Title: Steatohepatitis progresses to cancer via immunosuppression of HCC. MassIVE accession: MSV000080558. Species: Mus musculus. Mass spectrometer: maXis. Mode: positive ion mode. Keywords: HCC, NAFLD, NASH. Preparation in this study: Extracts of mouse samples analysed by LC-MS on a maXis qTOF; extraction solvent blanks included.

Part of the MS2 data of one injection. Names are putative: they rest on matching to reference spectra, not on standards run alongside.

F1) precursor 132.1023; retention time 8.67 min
86.0352;4, 86.0964;100 (C5H12N+ (CH2O2 lost)), 115.9537;4, 132.1030;99 (C6H14NO2+ (precursor))
Result: C6H14NO2+; most likely C6H13NO2 as [M+H]+. No structure assigned. Likely class: Carboxylic acids and derivatives. Estimated probability 0.90.
Structure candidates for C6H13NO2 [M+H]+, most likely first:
  Isoleucine, CCC(C)C(N)C(=O)O: 34%
  Leucine, CC(C)CC(N)C(=O)O: 5%
  something else: 61%

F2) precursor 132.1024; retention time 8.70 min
85.0805;3, 86.0521;3, 86.0966;100 (C5H12N+ (CH2O2 lost)), 87.0992;3, 122.0158;3, 132.1018;59 (C6H14NO2+ (precursor))
Result: C6H14NO2+; most likely C6H13NO2 as [M+H]+. No structure assigned. Likely class: Carboxylic acids and derivatives. Estimated probability 0.98.
Structure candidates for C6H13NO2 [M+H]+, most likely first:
  Leucine, CC(C)CC(N)C(=O)O: 30%
  something else: 70%

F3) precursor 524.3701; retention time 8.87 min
104.1055;18 (C5H14NO+), 184.0737;80, 185.0777;8, 293.2058;6, 341.2951;8, 353.3105;5, 521.3405;5, 522.3029;4, 522.3486;5, 524.3720;100 (C26H55NO7P+ (precursor))
Result: Lipid: LPC 18:0 (C26H54NO7P, [M+H]+).

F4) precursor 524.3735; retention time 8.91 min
86.0962;12 (C5H12N+), 95.0849;7 (C7H11+), 104.1064;25 (C5H14NO+), 125.0007;8 (C2H6O4P+), 184.0728;73 (C5H15NO4P+), 185.0789;7, 521.3405;8, 522.3412;8, 522.6088;5, 524.3705;100 (C26H55NO7P+ (precursor))
Result: LPC 18:0, C26H54NO7P, [M+H]+; lysophosphatidylcholine by its class-specific fragments. The spectrum gives chain length, not branching or attachment site.

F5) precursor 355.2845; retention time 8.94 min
81.0692;10 (C6H9+), 95.0855;23 (C7H11+), 109.1008;13 (C8H13+), 123.1183;10 (C9H15+), 161.1333;11 (C12H17+), 245.2269;56 (C18H29+), 263.2375;100 (C18H31O+ (C3H8O3 lost)), 264.2395;22, 337.2746;45 (C21H37O3+ (H2O lost)), 355.2837;20 (C21H39O4+ (precursor))
Result: [M+H]+ of MG 18:2, C21H38O4; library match, given at the level the spectrum supports. Double-bond position and branching are not determined. Belongs to monoacylglycerol.

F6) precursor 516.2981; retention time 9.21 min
126.0221;48 (C2H8NO3S+), 159.1209;24 (C9H19S+), 185.1343;20, 208.0632;19 (C7H14NO4S+), 462.2661;62 (C26H40NO4S+ (3 H2O lost)), 463.2694;24, 480.2746;100 (C26H42NO5S+ (2 H2O lost)), 513.3155;17, 513.3511;63, 514.3460;32
Result: The ion is C26H46NO7S+. Likely class: Steroids and steroid derivatives. Estimated probability 0.97.

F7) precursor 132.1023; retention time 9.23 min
86.0955;78 (C5H12N+ (CH2O2 lost)), 87.1009;10, 98.9727;2, 132.1025;100 (C6H14NO2+ (precursor))
Result: C6H14NO2+; most likely C6H13NO2 as [M+H]+. No structure assigned. Likely class: Carboxylic acids and derivatives. Estimated probability 0.95.
Structure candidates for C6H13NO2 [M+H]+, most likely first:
  Isoleucine, CCC(C)C(N)C(=O)O: 30%
  Leucine, CC(C)CC(N)C(=O)O: 5%
  something else: 65%

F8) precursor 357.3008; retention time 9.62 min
95.0856;11 (C7H11+), 109.1010;7 (C8H13+), 121.1001;14 (C9H13+), 135.1175;9 (C10H15+), 247.2425;26 (C18H31+), 265.2533;100 (C18H33O+ (C3H8O3 lost)), 266.2582;10, 339.2904;56 (C21H39O3+ (H2O lost)), 340.2916;20, 357.2990;20 (C21H41O4+ (precursor))
Result: Level 3: C21H40O4 | [M+H]+ | MG 18:1 or isomer. Belongs to monoacylglycerol.

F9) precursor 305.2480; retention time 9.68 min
81.0685;15 (C6H9+), 93.0678;8, 121.0654;8 (C8H9O+), 135.1184;7 (C10H15+), 149.1000;11, 157.1018;9 (C12H13+), 207.1409;10, 221.1514;10 (C14H21O2+ (C6H12 lost)), 287.2367;23 (C20H31O+ (H2O lost)), 305.2450;100 (C20H33O2+ (precursor))
Result: The ion is C20H33O2+. Estimated probability 1.00.

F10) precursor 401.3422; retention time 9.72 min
97.0655;7 (C6H9O+), 109.0646;13 (C7H9O+), 119.0871;3 (C9H11+), 155.0073;3, 249.2542;3, 299.2363;3 (C21H31O+), 383.3307;10 (C27H43O+ (H2O lost)), 399.2279;5, 399.3244;12, 401.3408;100 (C27H45O2+ (precursor))
Result: The ion is C27H45O2+. Likely class: Steroids and steroid derivatives. Estimated probability 0.97.

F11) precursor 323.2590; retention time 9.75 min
107.0806;17, 135.1170;18 (C10H15+), 151.1165;27, 156.0933;15, 161.1304;13, 179.1384;14, 263.2397;14, 277.2156;100 (C18H29O2+ (C2H6O lost)), 278.2213;21, 279.2328;24 (C18H31O2+ (C2H4O lost))
Result: The ion is C20H35O3+. Estimated probability 0.91.

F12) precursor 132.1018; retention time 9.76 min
77.0042;5, 86.0963;87 (C5H12N+ (CH2O2 lost)), 103.0529;4, 113.9652;3, 114.9592;5, 132.1026;100 (C6H14NO2+ (precursor))
Result: C6H14NO2+; most likely C6H13NO2 as [M+H]+. No structure assigned. Likely class: Carboxylic acids and derivatives. Estimated probability 0.93.
Structure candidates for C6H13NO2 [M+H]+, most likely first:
  Isoleucine, CCC(C)C(N)C(=O)O: 30%
  Leucine, CC(C)CC(N)C(=O)O: 4%
  something else: 66%

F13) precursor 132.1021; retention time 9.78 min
86.0965;100 (C5H12N+ (CH2O2 lost)), 113.9626;7, 132.1017;87 (C6H14NO2+ (precursor))
Result: C6H14NO2+; most likely C6H13NO2 as [M+H]+. No structure assigned. Likely class: Carboxylic acids and derivatives. Estimated probability 0.98.
Structure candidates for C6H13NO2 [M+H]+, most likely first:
  Leucine, CC(C)CC(N)C(=O)O: 12%
  Isoleucine, CCC(C)C(N)C(=O)O: 4%
  something else: 84%

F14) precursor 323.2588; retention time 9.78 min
81.0714;12 (C6H9+), 99.0789;30 (C6H11O+), 149.1397;11, 151.1108;39 (C10H15O+), 179.1491;20, 181.1201;11, 217.1426;15, 277.2166;100 (C18H29O2+ (C2H6O lost)), 278.2237;17, 321.2418;36
Result: The ion is C20H35O3+. Estimated probability 0.94.

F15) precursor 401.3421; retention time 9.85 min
81.0704;4 (C6H9+), 97.0644;12 (C6H9O+), 109.0647;20 (C7H9O+), 121.1031;4, 135.1128;3, 299.2400;5, 383.3303;9 (C27H43O+ (H2O lost)), 399.2777;4, 399.3210;7, 401.3398;100 (C27H45O2+ (precursor))
Result: The ion is C27H45O2+. Likely class: Steroids and steroid derivatives. Estimated probability 0.97.
Structure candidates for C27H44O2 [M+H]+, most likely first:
  alfacalcidol, C=C1C(=CC=C2CCCC3(C)C2CCC3C(C)CCCC(C)C)CC(O)CC1O: 20%
  CC(C)CC(O)CC(C)C1CCC2C3CCC4=CC(=O)CCC4(C)C3CCC12C: 8%
  CCC(CCC(C)(C)O)C1CCC2C3CCC4=CC(=O)CCC4(C)C3CCC12C: 7%
  CC(C)CCC(O)C(C)C1CCC2C3CCC4=CC(=O)CCC4(C)C3CCC12C: 5%
  something else: 60%

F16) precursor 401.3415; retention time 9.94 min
97.0655;11 (C6H9O+), 109.0659;19 (C7H9O+), 155.0139;15, 171.1145;8, 171.1386;100 (C10H19O2+), 271.2107;7, 365.3185;6 (C27H41+ (2 H2O lost)), 383.3308;7 (C27H43O+ (H2O lost)), 399.3252;16, 401.3418;90 (C27H45O2+ (precursor))
Result: The ion is C27H45O2+. Likely class: Steroids and steroid derivatives. Estimated probability 0.90.
Structure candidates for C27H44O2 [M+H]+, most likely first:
  alfacalcidol, C=C1C(=CC=C2CCCC3(C)C2CCC3C(C)CCCC(C)C)CC(O)CC1O: 32%
  CC(C)CC(O)CC(C)C1CCC2C3CCC4=CC(=O)CCC4(C)C3CCC12C: 4%
  Calcidiol, C=C1CCC(O)CC1=CC=C1CCCC2(C)C1CCC2C(C)CCCC(C)(C)O: 4%
  CCC(CCC(C)(C)O)C1CCC2C3CCC4=CC(=O)CCC4(C)C3CCC12C: 4%
  COC(CCCC(C)C)C1CCC2C3CCC4=CC(=O)CCC4(C)C3CCC12C: 4%
  something else: 52%

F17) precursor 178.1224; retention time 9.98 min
93.0711;8 (C7H9+ (C4H7NO lost)), 119.0484;20 (C8H7O+ (C3H9N lost)), 136.0732;8, 178.1231;100 (C11H16NO+ (precursor))
Result: The ion is C11H16NO+. Estimated probability 0.93.

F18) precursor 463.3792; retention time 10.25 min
155.0135;30, 165.0893;100 (C10H13O2+), 183.0382;18, 203.1128;21, 341.3032;33 (C21H41O3+), 427.3551;84 (C29H47O2+ (2 H2O lost)), 428.3590;25, 445.3677;75 (C29H49O3+ (H2O lost)), 446.3714;15, 461.3275;27
Result: The ion is C29H51O4+. Estimated probability 0.92.

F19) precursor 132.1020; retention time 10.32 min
86.0716;3, 86.0966;82 (C5H12N+ (CH2O2 lost)), 87.0957;2, 113.9652;4, 121.9624;4, 132.1032;100 (C6H14NO2+ (precursor))
Result: C6H14NO2+; most likely C6H13NO2 as [M+H]+. No structure assigned. Likely class: Carboxylic acids and derivatives. Estimated probability 0.94.
Structure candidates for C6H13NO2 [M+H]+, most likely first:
  Leucine, CC(C)CC(N)C(=O)O: 34%
  something else: 66%

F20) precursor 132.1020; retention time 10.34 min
86.0961;100 (C5H12N+ (CH2O2 lost)), 87.0999;4, 90.9069;6, 113.9636;7, 132.1013;62 (C6H14NO2+ (precursor))
Result: C6H14NO2+; most likely C6H13NO2 as [M+H]+. No structure assigned. Likely class: Carboxylic acids and derivatives. Estimated probability 0.99.

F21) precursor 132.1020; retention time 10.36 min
86.0960;79 (C5H12N+ (CH2O2 lost)), 87.0976;8, 111.0221;4, 132.1020;100 (C6H14NO2+ (precursor))
Result: The ion is C6H14NO2+. Likely class: Carboxylic acids and derivatives. Possibly formed in the source. Estimated probability 1.00.

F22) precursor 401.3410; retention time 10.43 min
98.1031;11, 163.1111;10 (C11H15O+), 173.1366;12, 205.1953;11 (C15H25+), 275.2384;19 (C19H31O+), 383.3272;100 (C27H43O+ (H2O lost)), 384.3379;15, 399.2826;13, 399.3294;22, 401.3391;80 (C27H45O2+ (precursor))
Result: The ion is C27H45O2+. Estimated probability 0.94.
Structure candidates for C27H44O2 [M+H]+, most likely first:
  alfacalcidol, C=C1C(=CC=C2CCCC3(C)C2CCC3C(C)CCCC(C)C)CC(O)CC1O: 32%
  cholesta-5,7-dien-3beta,25-diol, CC(CCCC(C)(C)O)C1CCC2C3=CC=C4CC(O)CCC4(C)C3CCC21C: 12%
  7-Dehydrocholesterol 5,6-oxide, CC(C)CCCC(C)C1CCC2C3=CC4OC45CC(O)CCC5(C)C3CCC21C: 8%
  something else: 48%

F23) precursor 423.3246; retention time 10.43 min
95.0858;5 (C7H11+), 98.9819;9, 155.0110;36, 161.1310;6, 187.1449;3, 229.1984;6, 267.2654;9 (C18H35O+), 421.2679;11, 421.3016;10, 423.3224;100 (C27H44NaO2+ (precursor))
Result: The ion is C27H44NaO2+. This ion alone may not settle the call. Estimated probability 0.92.

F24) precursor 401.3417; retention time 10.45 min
95.0851;22 (C7H11+), 121.1008;14 (C9H13+), 157.1026;14 (C12H13+), 211.1496;10 (C16H19+), 289.2498;16 (C20H33O+), 365.3156;18, 383.3318;100 (C27H43O+ (H2O lost)), 384.3313;30, 399.3233;11, 401.3386;64 (C27H45O2+ (precursor))
Result: The ion is C27H45O2+. Estimated probability 1.00.

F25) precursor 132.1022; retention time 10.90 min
86.0959;74 (C5H12N+ (CH2O2 lost)), 87.0182;3, 87.1013;4, 132.1021;100 (C6H14NO2+ (precursor))
Result: C6H14NO2+; most likely C6H13NO2 as [M+H]+. No structure assigned. Likely class: Carboxylic acids and derivatives. Estimated probability 0.94.
Structure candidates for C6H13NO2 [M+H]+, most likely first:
  Isoleucine, CCC(C)C(N)C(=O)O: 30%
  Leucine, CC(C)CC(N)C(=O)O: 5%
  something else: 65%

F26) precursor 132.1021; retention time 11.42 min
86.0966;89 (C5H12N+ (CH2O2 lost)), 87.0921;5, 90.0520;3, 106.0639;5, 132.1015;100 (C6H14NO2+ (precursor))
Result: C6H14NO2+; most likely C6H13NO2 as [M+H]+. No structure assigned. Likely class: Carboxylic acids and derivatives. Estimated probability 0.99.
Structure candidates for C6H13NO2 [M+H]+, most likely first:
  2-(propylamino)propanoic acid, CCCNC(C)C(=O)O: 7%
  Leucine, CC(C)CC(N)C(=O)O: 7%
  something else: 86%

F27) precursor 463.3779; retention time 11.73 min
83.0869;2 (C6H11+), 123.0806;2 (C8H11O+), 125.0608;2 (C7H9O2+), 127.0745;5 (C7H11O2+), 139.0766;19 (C8H11O2+), 319.2972;2 (C22H39O+), 427.3539;2 (C29H47O2+ (2 H2O lost)), 445.3665;11 (C29H49O3+ (H2O lost)), 446.3742;4, 463.3785;100 (C29H51O4+ (precursor))
Result: Best ion formula, uncertain: C29H51O4+. Estimated probability 0.58.

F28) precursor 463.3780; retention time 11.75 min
125.0604;4 (C7H9O2+), 127.0754;9 (C7H11O2+), 139.0758;23 (C8H11O2+), 177.0929;5, 301.2873;4 (C22H37+), 319.2978;3 (C22H39O+), 347.3288;5 (C24H43O+), 417.3747;5 (C28H49O2+ (CH2O2 lost)), 445.3667;18 (C29H49O3+ (H2O lost)), 463.3771;100 (C29H51O4+ (precursor))
Result: Best ion formula, uncertain: C29H51O4+. Estimated probability 0.83.

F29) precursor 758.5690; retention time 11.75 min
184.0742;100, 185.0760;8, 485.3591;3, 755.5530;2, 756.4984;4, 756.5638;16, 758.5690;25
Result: Lipid: PC 34:2 (C42H80NO8P, [M+H]+).

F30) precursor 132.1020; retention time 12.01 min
86.0959;100 (C5H12N+ (CH2O2 lost)), 87.9877;4, 90.0535;10 (C3H8NO2+ (C3H6 lost)), 122.0571;13, 132.1022;74 (C6H14NO2+ (precursor))
Result: C6H14NO2+; most likely C6H13NO2 as [M+H]+. No structure assigned. Likely class: Carboxylic acids and derivatives. Estimated probability 0.95.
Structure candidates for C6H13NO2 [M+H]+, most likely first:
  Isoleucine, CCC(C)C(N)C(=O)O: 34%
  Leucine, CC(C)CC(N)C(=O)O: 4%
  something else: 62%

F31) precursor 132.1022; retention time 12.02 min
86.0270;7, 86.0966;81 (C5H12N+ (CH2O2 lost)), 86.9429;2, 87.1006;6, 132.1028;100 (C6H14NO2+ (precursor))
Result: C6H14NO2+; most likely C6H13NO2 as [M+H]+. No structure assigned. Likely class: Carboxylic acids and derivatives. Estimated probability 0.96.
Structure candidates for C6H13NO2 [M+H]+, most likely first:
  Leucine, CC(C)CC(N)C(=O)O: 34%
  something else: 66%

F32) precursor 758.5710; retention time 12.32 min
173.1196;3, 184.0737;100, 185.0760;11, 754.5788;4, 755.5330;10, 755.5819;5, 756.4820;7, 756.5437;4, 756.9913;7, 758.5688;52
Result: Level 3: PC 34:2 | C42H80NO8P | [M+H]+.

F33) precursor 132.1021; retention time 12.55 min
86.0959;96 (C5H12N+ (CH2O2 lost)), 87.0962;6, 132.1030;100 (C6H14NO2+ (precursor))
Result: C6H14NO2+; most likely C6H13NO2 as [M+H]+. No structure assigned. Likely class: Carboxylic acids and derivatives. Estimated probability 0.99.
Structure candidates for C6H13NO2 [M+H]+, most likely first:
  Leucine, CC(C)CC(N)C(=O)O: 28%
  Isoleucine, CCC(C)C(N)C(=O)O: 8%
  something else: 64%

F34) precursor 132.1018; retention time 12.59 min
85.9789;7, 86.0960;79 (C5H12N+ (CH2O2 lost)), 111.0560;8, 132.1018;100 (C6H14NO2+ (precursor))
Result: C6H14NO2+; most likely C6H13NO2 as [M+H]+. No structure assigned. Likely class: Carboxylic acids and derivatives. Estimated probability 0.95.
Structure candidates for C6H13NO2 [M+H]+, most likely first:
  Isoleucine, CCC(C)C(N)C(=O)O: 30%
  Leucine, CC(C)CC(N)C(=O)O: 4%
  something else: 66%

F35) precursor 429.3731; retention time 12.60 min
149.0972;8 (C10H13O+), 163.1125;9 (C11H15O+), 165.0911;34 (C10H13O2+), 177.0919;7 (C11H13O2+), 201.1272;8 (C14H17O+), 205.1230;8 (C13H17O2+), 206.1250;6, 247.1703;8 (C16H23O2+), 303.2301;6 (C20H31O2+), 429.3722;100 (C29H49O2+ (precursor))
Result: The ion is C29H49O2+. Estimated probability 0.93.

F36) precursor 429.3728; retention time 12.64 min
119.0849;6 (C9H11+), 163.1117;10 (C11H15O+), 165.0919;52 (C10H13O2+), 166.0966;6, 191.1086;7, 205.1223;9 (C13H17O2+), 219.1434;8, 303.2337;6 (C20H31O2+), 427.3134;6, 429.3747;100 (C29H49O2+ (precursor))
Result: The ion is C29H49O2+. Estimated probability 0.98.

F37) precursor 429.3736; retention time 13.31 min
131.0864;7 (C10H11+), 163.1118;13 (C11H15O+), 165.0924;56 (C10H13O2+), 175.1109;7 (C12H15O+), 203.1115;11, 206.1216;6, 368.2866;6, 426.4152;7, 427.2970;10, 429.3724;100 (C29H49O2+ (precursor))
Result: The ion is C29H49O2+. Estimated probability 0.97.

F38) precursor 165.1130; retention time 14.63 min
83.0604;12 (C4H7N2+ (C4H6N2 lost)), 124.0872;34 (C6H10N3+ (C2H3N lost)), 125.0813;7 (C5H9N4+ (C3H4 lost)), 125.1082;4 (C7H13N2+ (CN2 lost)), 148.0835;11, 165.1150;100 (C8H13N4+ (precursor))
Result: The ion is C8H13N4+. Estimated probability 1.00.
